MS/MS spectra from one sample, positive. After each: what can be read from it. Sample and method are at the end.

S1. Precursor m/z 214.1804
strong (>30%): 95.0856 [C7H11+] 81.0701 [C6H9+] 151.1482 [C11H19+ (CH5NO2 lost)] 161.1326 [C12H17+ (2 H2O + NH3 lost)] 109.1012 [C8H13+] 83.0857 [C6H11+] 121.1012 [C9H13+ (C3H11NO2 lost)]
medium (5-30%): 214.1797 [precursor] 138.0995 93.0700 [C7H9+] 169.1587 [C11H21O+ (CH3NO lost)] 133.1012 [C10H13+ (C2H11NO2 lost)] 197.1535 [C12H21O2+ (NH3 lost)] 97.1012 [C7H13+]
Result: Ion formula C12H24NO2+; adduct and structure open. Confidence 0.99. Eluted at 407 s.

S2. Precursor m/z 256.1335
strong (>30%): 105.0336 [C7H5O+ benzoyl] 117.0700 [C9H9+]
medium (5-30%): 91.0543 [C7H7+ benzyl/tropylium] 134.0964 [C9H12N+] 256.1336 [precursor] 238.1229 [C16H16NO+ (H2O lost)]
weak (<5%): 209.1537 122.0601 [C7H8NO+ (piece *NC(=O)c1ccccc1)] 133.1014 95.0492 [C6H7O+] 239.1066 [C16H15O2+ (NH3 lost)] 239.1284 81.0701 179.1074
Result: Neutral formula C16H17NO2 ([M+H]+); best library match N-Benzoyl-L-phenylalaninol, SMILES O=C(NC(CO)Cc1ccccc1)c1ccccc1. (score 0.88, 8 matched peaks). Eluted at 411 s.

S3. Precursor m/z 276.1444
strong (>30%): 155.0704 [C8H11O3+] 259.1176 [C12H19O6+ (NH3 lost)]
medium (5-30%): 87.0442 [C4H7O2+] 173.0810 [C8H13O4+] 276.1443 [precursor] 241.1070 [C12H17O5+ (H2O + NH3 lost)]
Result: Ion formula C12H22NO6+; adduct and structure open. Confidence 1.00. Eluted at 413 s.

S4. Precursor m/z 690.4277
strong (>30%): 99.0441 [C5H7O2+] 89.0598 [C4H9O2+] 133.0860 [C6H13O3+]
medium (5-30%): 177.1122 [C8H17O4+] 99.0805 [C6H11O+] 87.0441 [C4H7O2+] 81.0700 [C6H9+] 143.1070 [C8H15O2+]
weak (<5%): 187.1328 [C10H19O3+] 215.1283 [C11H19O4+] 117.0547 [C5H9O3+] 131.0703 [C6H11O3+] 391.2328 673.4000 [C31H61O15+ (NH3 lost)]
Result: Likely formula C31H60O15 ([M+NH4]+, ion C31H64NO15+). Class: Organooxygen compounds. Confidence 0.99. Eluted at 413 s.
Structure candidates for C31H60O15 [M+NH4]+, most likely first: C#CCOCCOCCOCCOCCOCCOCCOCCOCCOCCOCCOCCOCCOCCOCCO 19% | C=CC(=O)OCCOCCOCCOCCOCCOCCOCCOCCOCCOCCOCCOCCOCCOCC 6% | something else 75%

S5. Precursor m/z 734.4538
strong (>30%): 99.0442 [C5H7O2+] 89.0598 [C4H9O2+] 133.0860 [C6H13O3+]
medium (5-30%): 99.0806 [C6H11O+] 177.1124 [C8H17O4+] 87.0442 [C4H7O2+] 81.0700 [C6H9+] 143.1071 [C8H15O2+] 131.0704 [C6H11O3+]
weak (<5%): 215.1282 [C11H19O4+] 187.1328 117.0549 143.0702 303.1815
Result: Likely formula C33H64O16 ([M+NH4]+, ion C33H68NO16+). Confidence 0.97. Eluted at 417 s.

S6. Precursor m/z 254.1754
strong (>30%): 191.1431 [C13H19O+ (CH5NO2 lost)] 163.1482 [C12H19+ (C2H5NO3 lost)] 123.1168 [C9H15+] 107.0856 [C8H11+] 173.1326 [C13H17+ (CH7NO3 lost)] 121.1012 [C9H13+] 81.0701 [C6H9+] 149.1326 [C11H17+]
medium (5-30%): 237.1486 [C14H21O3+ (NH3 lost)] 93.0699 [C7H9+] 209.1545 [C13H21O2+ (CH3NO lost)] 95.0856 [C7H11+] 135.0805 [C9H11O+] 131.0855 [C10H11+]
Result: Ion formula C14H24NO3+; adduct and structure open. Confidence 1.00. Eluted at 421 s.

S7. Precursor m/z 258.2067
strong (>30%): 223.1694 [C14H23O2+ (H2O + NH3 lost)] 147.1168 [C11H15+] 95.0856 [C7H11+] 187.1481 [C14H19+ (H9NO3 lost)] 81.0701 [C6H9+] 121.1012 [C9H13+]
medium (5-30%): 145.1012 [C11H13+] 107.0856 [C8H11+] 135.1168 [C10H15+] 205.1588 [C14H21O+ (2 H2O + NH3 lost)] 93.0700 [C7H9+] 97.0649 [C6H9O+] 109.1012 [C8H13+] 177.1638 [C13H21+ (CH7NO3 lost)]
Result: Likely formula C14H24O3 ([M+NH4]+, ion C14H28NO3+). Confidence 0.97. Eluted at 421 s.

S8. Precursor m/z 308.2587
strong (>30%): 308.2585 [precursor] 240.1958 [C14H26NO2+ (C5H8 lost)] 104.0706 [C4H10NO2+] 170.1176 [C9H16NO2+] 172.1332 [C9H18NO2+] 116.0706 [C5H10NO2+] 238.1803 [C14H24NO2+ (C5H10 lost)]
medium (5-30%): 184.1333 [C10H18NO2+] 87.0441 [C4H7O2+] 98.0601 [C5H8NO+] 102.0550 [C4H8NO2+] 86.0601 [C4H8NO+] 215.1277 152.1070 [C9H14NO+]
Result: Ion formula C19H34NO2+; adduct and structure open. Confidence 1.00. Eluted at 422 s.

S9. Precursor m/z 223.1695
strong (>30%): 109.0649 [C7H9O+]
medium (5-30%): 205.1225 163.1119 [C11H15O+ (C3H8O lost)] 99.0441 [C5H7O2+] 123.0805 [C8H11O+] 145.1012 [C11H13+ (C3H10O2 lost)] 95.0856 [C7H11+] 95.0492 [C6H7O+] 187.1119 159.1170 [C12H15+ (C2H8O2 lost)] 121.1013 [C9H13+] 177.1275 [C12H17O+ (C2H6O lost)] 107.0856 [C8H11+] 119.0856 [C9H11+]
Result: Ion formula C14H23O2+; adduct and structure open. Confidence 1.00. May be an in-source fragment of S7. Eluted at 423 s.

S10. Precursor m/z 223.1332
strong (>30%): 109.0649 [C7H9O+]
medium (5-30%): 205.1225 [C13H17O2+ (H2O lost)] 99.0442 223.1322 [precursor] 163.1119 [C11H15O+ (C2H4O2 lost)] 95.0493 [C6H7O+] 187.1119 [C13H15O+ (2 H2O lost)] 145.1013 [C11H13+ (C2H6O3 lost)] 123.0805 [C8H11O+] 159.1170 [C12H15+ (CH2O2 + H2O lost)] 95.0856 [C7H11+] 177.1276 [C12H17O+ (CH2O2 lost)] 119.0856 [C9H11+] 147.0805 [C10H11O+ (C3H8O2 lost)]
Result: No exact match. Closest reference: Rupestonic acid, C=C(C(=O)O)C1CCC(C)C2CC(=O)C(C)=C2C1 ([M+H]+ 249.1485), shifted by -26.0157 (-C2H2). Likely C13H18O3, observed as [M+H]+. The formula is firmer than the structure. Eluted at 426 s.

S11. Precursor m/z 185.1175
strong (>30%): 97.1014 [C7H13+ (C3H4O3 lost)] 125.0963 [C8H13O+ (C2H4O2 lost)] 83.0858 [C6H11+] 107.0857 [C8H11+ (C2H6O3 lost)]
medium (5-30%): 79.0546 [C6H7+] 81.0702 [C6H9+] 93.0701 [C7H9+ (C3H8O3 lost)] 109.1014 [C8H13+ (C2H4O3 lost)] 123.1170 [C9H15+ (CH2O3 lost)] 135.0805 [C9H11O+ (CH6O2 lost)] 111.0806 [C7H11O+ (C3H6O2 lost)] 84.9599 83.0495 [C5H7O+]
weak (<5%): 121.1013 [C9H13+ (CH2O2 + H2O lost)]
Result: Ion formula C10H17O3+; adduct and structure open. Confidence 1.00. Eluted at 427 s.

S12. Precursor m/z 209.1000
strong (>30%): 209.0997 [precursor] 163.0578 [C10H11S+ (C2H6O lost)]
medium (5-30%): 176.0657 [C11H12S+•] 192.0969 [C12H16S+•] 191.0891 [C12H15S+ (H2O lost)] 158.1093 [C12H14+•] 162.0500 [C10H10S+•] 83.0494 [C5H7O+] 149.0422 [C9H9S+ (C3H8O lost)]
weak (<5%): 109.0650 [C7H9O+] 191.1432 135.0266 [C8H7S+ (C4H10O lost)] 125.0963 [C8H13O+ (C4H4S lost)] 133.1014 [C10H13+ (C2H4OS lost)]
Result: Ion formula C12H17OS+; adduct and structure open. Confidence 0.99. Eluted at 430 s.

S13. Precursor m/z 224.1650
strong (>30%): 224.1647 [precursor]
medium (5-30%): 147.1169 [C11H15+ (C2H7NO2 lost)] 93.0700 [C7H9+] 171.1170 [C13H15+ (2 H2O + NH3 lost)] 79.0545 [C6H7+] 207.1384 [C13H19O2+ (NH3 lost)] 105.0700 [C8H9+] 189.1274 [C13H17O+ (H2O + NH3 lost)] 91.0544 [C7H7+] 161.1326 [C12H17+ (CH5NO2 lost)]
weak (<5%): 81.0701 [C6H9+] 129.0700 [C10H9+ (C3H13NO2 lost)] 119.0856 [C9H11+] 164.1065 [C10H14NO+ (C3H8O lost)]
Result: Ion formula C13H22NO2+; adduct and structure open. Confidence 0.99. Eluted at 431 s.

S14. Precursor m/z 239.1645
strong (>30%): 123.0804 [C8H11O+]
medium (5-30%): 121.1012 [C9H13+] 101.0598 [C5H9O2+] 163.1117 [C11H15O+ (C3H8O2 lost)] 181.1223 [C11H17O2+ (C3H6O lost)] 139.1117 [C9H15O+]
weak (<5%): 145.1011 203.1431 239.1633 [precursor] 185.1325 161.1324 105.0335 163.0754 221.1535
Result: Ion formula C14H23O3+; adduct and structure open. Confidence 0.97. Eluted at 432 s.

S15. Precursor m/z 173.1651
strong (>30%): 130.1591 [C8H20N+ (HNCO lost)] 173.1649 [precursor]
medium (5-30%): 117.1023 [C5H13N2O+ (C4H8 lost)] 156.1385 [C9H18NO+ (NH3 lost)]
weak (<5%): 100.0758 [C5H10NO+ (C4H11N lost)] 150.0143
Result: Ion formula C9H21N2O+; adduct and structure open. Confidence 1.00. Eluted at 433 s.

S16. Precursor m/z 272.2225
strong (>30%): 160.0970 [C7H14NO3+] 100.0758 [C5H10NO+] 272.2216 [precursor]
medium (5-30%): 237.1487 209.1536 [C13H21O2+ (C2H9NO lost)]
weak (<5%): 153.0911 219.1377 109.1012 191.1432 255.1596 95.0856 125.0963 195.1378 151.1118
Result: Likely formula C15H29NO3 ([M+H]+, ion C15H30NO3+). Confidence 0.93. Eluted at 433 s.

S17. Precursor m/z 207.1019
strong (>30%): 207.1017 [precursor] 165.0911 [C10H13O2+ (C2H2O lost)] 189.0911 [C12H13O2+ (H2O lost)] 147.0804 [C10H11O+ (C2H4O2 lost)]
medium (5-30%): 161.0962 [C11H13O+ (CH2O2 lost)] 119.0856 [C9H11+ (C3H4O3 lost)] 123.0805 [C8H11O+ (C4H4O2 lost)] 189.1270 143.0856 [C11H11+ (CH2O2 + H2O lost)] 147.1168 165.1274 151.0754 [C9H11O2+ (C3H4O lost)] 133.1012 [C10H13+ (C2H2O3 lost)] 109.1012 [C8H13+ (C4H2O3 lost)]
Result: Ion formula C12H15O3+; adduct and structure open. Confidence 1.00. Eluted at 434 s.

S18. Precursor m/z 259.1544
strong (>30%): 245.1385 [C12H21O5+ (CH2 lost)] 121.1012 [C9H13+] 163.1118 [C11H15O+ (C2H8O4 lost)] 139.1118 [C9H15O+]
medium (5-30%): 227.1279 [C12H19O4+ (CH4O lost)] 135.1168 [C10H15+] 93.0700 [C7H9+] 181.1223 [C11H17O2+ (C2H6O3 lost)] 145.1013 [C11H13+] 111.1169 [C8H15+] 79.0544 [C6H7+] 95.0856 [C7H11+] 81.0701 [C6H9+] 119.0856 [C9H11+]
Result: Likely formula C13H22O5 ([M+H]+, ion C13H23O5+). Confidence 0.96. Eluted at 434 s.

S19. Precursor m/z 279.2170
strong (>30%): 103.0754 [C5H11O2+] 159.1381 [C9H19O2+] 261.1487 233.1537 115.1118 [C7H15O+]
medium (5-30%): 173.1324 219.1383 159.1175 215.1433 133.1013 [C10H13+] 243.1377 107.0856 [C8H11+] 119.0856 [C9H11+] 145.1013 [C11H13+]
Result: Likely formula C14H30O5 ([M+H]+, ion C14H31O5+). Class: Organooxygen compounds. Confidence 0.94. Eluted at 435 s.
Structure candidates for C14H30O5 [M+H]+, most likely first: 1-[2-[2-[2-(2-methoxyethoxy)ethoxy]ethoxy]ethoxy]pentane, CCCCCOCCOCCOCCOCCOC 17% | COCCOCCOCCOCCOCCC(C)C 10% | something else 73%

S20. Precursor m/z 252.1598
strong (>30%): 149.0598 [C9H9O2+] 220.1334 [C13H18NO2+ (CH4O lost)]
medium (5-30%): 179.0703 [C10H11O3+ (C4H11N lost)]
weak (<5%): 75.0443 121.0648 91.0543
Result: Likely formula C14H21NO3 ([M+H]+, ion C14H22NO3+). Confidence 1.00. Eluted at 435 s.
Structure candidates for C14H21NO3 [M+H]+, most likely first: CCN(CC)C(=O)c1cccc(C(OC)OC)c1 (in silico) 14% | N,N-diethyl-4-methoxy-3-(methoxymethyl)benzamide, CCN(CC)C(=O)c1ccc(OC)c(COC)c1 4% | something else 82%

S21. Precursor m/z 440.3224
strong (>30%): 115.0754 [C6H11O2+]
medium (5-30%): 117.0910 [C6H13O2+] 97.0649 [C6H9O+] 175.1330 [C9H19O3+]
weak (<5%): 173.1175 [C9H17O3+] 233.1746 101.0961 87.0805 99.0806
Result: Likely formula C21H42O8 ([M+NH4]+, ion C21H46NO8+). Confidence 0.99. Eluted at 436 s.
Structure candidates for C21H42O8 [M+NH4]+, most likely first: CC(O)COC(C)COC(C)COC(C)COC(C)COC(C)COCC1CO1 (in silico) 13% | something else 87%

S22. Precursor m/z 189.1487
strong (>30%): 115.0755 [C6H11O2+ (C4H10O lost)] 97.0650 [C6H9O+ (C4H12O2 lost)] 75.0444 [C3H7O2+] 83.0858 [C6H11+] 97.1014 [C7H13+ (C3H8O3 lost)] 115.1119 [C7H15O+ (C3H6O2 lost)] 77.0059
medium (5-30%): 139.1119 [C9H15O+ (CH6O2 lost)] 99.0442 [C5H7O2+ (C5H14O lost)] 81.0701 [C6H9+] 121.1014 [C9H13+ (CH8O3 lost)] 93.0701 [C7H9+ (C3H12O3 lost)] 95.0857 [C7H11+ (C3H10O3 lost)] 91.0214
Result: Likely formula C10H20O3 ([M+H]+, ion C10H21O3+). Confidence 0.92. Eluted at 438 s.

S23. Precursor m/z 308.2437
strong (>30%): 157.1226 [C9H17O2+] 99.0806 [C6H11O+] 291.2171 [C15H31O5+ (NH3 lost)] 115.0755 [C6H11O2+]
medium (5-30%): 117.0911 [C6H13O2+] 81.0701 [C6H9+] 101.0962 [C6H13O+] 97.0650 [C6H9O+] 175.1332 [C9H19O3+]
weak (<5%): 215.1645 [C12H23O3+ (C3H11NO2 lost)] 291.1606 101.0599 79.0545 87.0442
Result: Likely formula C15H30O5 ([M+NH4]+, ion C15H34NO5+). Confidence 0.91. Eluted at 442 s.

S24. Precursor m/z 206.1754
strong (>30%): 189.1486 [C10H21O3+ (NH3 lost)] 115.1118 [C7H15O+ (C3H9NO2 lost)] 115.0755 87.0442 [C4H7O2+]
medium (5-30%): 97.0649 [C6H9O+] 88.0475 75.0444 [C3H7O2+] 120.0809 97.1013 [C7H13+] 121.0886 107.0730
weak (<5%): 133.0859 [C6H13O3+ (C4H11N lost)] 135.1042 174.0913
Result: Ion formula C10H24NO3+; adduct and structure open. Confidence 0.99. Eluted at 443 s.

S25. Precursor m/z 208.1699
strong (>30%): 180.1748 [C12H22N+ (CO lost)] 135.0441 81.0702 [C6H9+] 107.0856 [C8H11+] 124.1122 [C8H14N+ (C5H8O lost)] 93.0700 [C7H9+] 84.9599 110.0966 [C7H12N+ (C6H10O lost)] 95.0857 [C7H11+] 96.0809 [C6H10N+] 79.0545 [C6H7+]
medium (5-30%): 138.1278 [C9H16N+ (C4H6O lost)] 121.1013 [C9H13+ (C4H9NO lost)] 82.0654 [C5H8N+]
Result: Ion formula C13H22NO+; adduct and structure open. Confidence 0.99. Eluted at 444 s.
Structure candidates for C13H23NO2 [M+H-H2O]+, most likely first: 12-cyanododecanoic acid, N#CCCCCCCCCCCCC(=O)O 18% | something else 82%

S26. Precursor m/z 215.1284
strong (>30%): 111.0442 [C6H7O2+] 101.0598 [C5H9O2+] 129.0547 [C6H9O3+ (C5H10O lost)] 215.1279 [precursor] 147.0653 [C6H11O4+ (C5H8 lost)]
medium (5-30%): 83.0494 [C5H7O+] 198.0499 95.0856 [C7H11+] 197.1174 [C11H17O3+ (H2O lost)]
weak (<5%): 179.1068 [C11H15O2+ (2 H2O lost)] 109.1012 81.0701 151.1120 107.0855
Result: Ion formula C11H19O4+; adduct and structure open. Confidence 1.00. Eluted at 449 s.

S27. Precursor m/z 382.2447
strong (>30%): 117.0911 [C6H13O2+] 103.0755 [C5H11O2+] 187.0967 [C9H15O4+]
medium (5-30%): 347.1853 161.1175 [C8H17O3+] 301.1797 129.0547 [C6H9O3+] 329.1747 365.1964 101.0598 [C5H9O2+] 319.1902 365.1584 115.0754 [C6H11O2+] 347.1482
Result: Likely formula C17H32O8 ([M+NH4]+, ion C17H36NO8+). Confidence 0.91. Eluted at 450 s.

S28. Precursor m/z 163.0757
strong (>30%): 105.0336 [C7H5O+ (C3H6O lost)] 163.0755 [precursor]
medium (5-30%): 145.0649 [C10H9O+ (H2O lost)]
weak (<5%): 95.0493 133.0285 135.0441 117.0700
Result: Ion formula C10H11O2+; adduct and structure open. Confidence 1.00. Eluted at 450 s.

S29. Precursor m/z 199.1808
strong (>30%): 199.1807 [precursor] 100.0758 [C5H10NO+ (C6H13N lost)]
medium (5-30%): 83.0858 [C6H11+] 117.1024 [C5H13N2O+ (C6H10 lost)]
Result: Likely formula C11H22N2O ([M+H]+, ion C11H23N2O+). Confidence 0.92. Eluted at 452 s.
Structure candidates for C11H22N2O [M+H]+, most likely first: O=CNCCCCNC1CCCCC1 (in silico) 7% | N-[3-(cyclohexylamino)propyl]acetamide, CC(=O)NCCCNC1CCCCC1 (in silico) 4% | 5-(cyclohexylamino)pentanamide, NC(=O)CCCCNC1CCCCC1 4% | something else 85%

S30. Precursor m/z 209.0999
strong (>30%): 209.0997 [precursor] 163.0578 [C10H11S+ (C2H6O lost)]
medium (5-30%): 149.0422 [C9H9S+ (C3H8O lost)] 93.0701 [C7H9+] 149.1327 [C11H17+ (COS lost)] 176.0657 [C11H12S+•] 107.0857 [C8H11+] 121.1014 [C9H13+ (C3H4OS lost)] 149.0963 [C10H13O+ (C2H4S lost)] 191.0893 [C12H15S+ (H2O lost)] 191.1432 181.1590 162.0500 [C10H10S+•] 158.1093 [C12H14+•]
Result: Ion formula C12H17OS+; adduct and structure open. Confidence 0.99. Eluted at 453 s.

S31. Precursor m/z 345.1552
strong (>30%): 155.0705 [C8H11O3+] 173.0812 [C8H13O4+] 345.1567 [precursor] 217.1073 [C10H17O5+]
medium (5-30%): 111.0442 [C6H7O2+] 83.0495 [C5H7O+] 129.0546 [C6H9O3+] 101.0599 [C5H9O2+] 327.1579 127.0754 [C7H11O2+]
weak (<5%): 83.0859 [C6H11+] 113.0600 299.1642 199.0966
Result: Ion formula C16H25O8+; adduct and structure open. Confidence 0.99. Eluted at 454 s.

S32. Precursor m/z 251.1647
strong (>30%): 251.1640 [precursor] 137.0963 [C9H13O+] 85.0286 [C4H5O2+]
medium (5-30%): 167.1432 [C11H19O+ (C4H4O2 lost)] 233.1537 [C15H21O2+ (H2O lost)] 153.0912 [C9H13O2+ (C6H10O lost)] 135.0805 [C9H11O+] 145.1013 [C11H13+] 191.1067 [C12H15O2+ (C3H8O lost)] 191.1429 [C13H19O+ (C2H4O2 lost)] 107.0857 [C8H11+] 149.0962 [C10H13O+] 93.0701 [C7H9+] 121.1014 [C9H13+]
Result: Likely formula C15H22O3 ([M+H]+, ion C15H23O3+). Confidence 0.84. Eluted at 455 s.

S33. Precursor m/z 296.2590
strong (>30%): 161.1327 [C12H17+] 81.0701 [C6H9+] 95.0857 [C7H11+] 119.0857 [C9H11+] 171.1169 105.0700 [C8H9+] 147.1170 [C11H15+] 133.1013 [C10H13+] 93.0701 [C7H9+] 189.1275
medium (5-30%): 279.1595 79.0545 [C6H7+] 91.0543 [C7H7+] 107.0857 [C8H11+]
Result: Ion formula C18H34NO2+; adduct and structure open. Confidence 1.00. Eluted at 456 s.

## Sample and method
Source given for the study: environmental samples
Mass spectrometer: Q Exactive
Preparation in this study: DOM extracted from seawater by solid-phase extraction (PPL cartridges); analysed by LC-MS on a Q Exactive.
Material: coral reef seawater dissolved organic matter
Extract: solid-phase extraction (PPL)
Method: Q Exactive LC-MS
Setting: coral reef
Dataset: DOM - Curacao Coral Reef
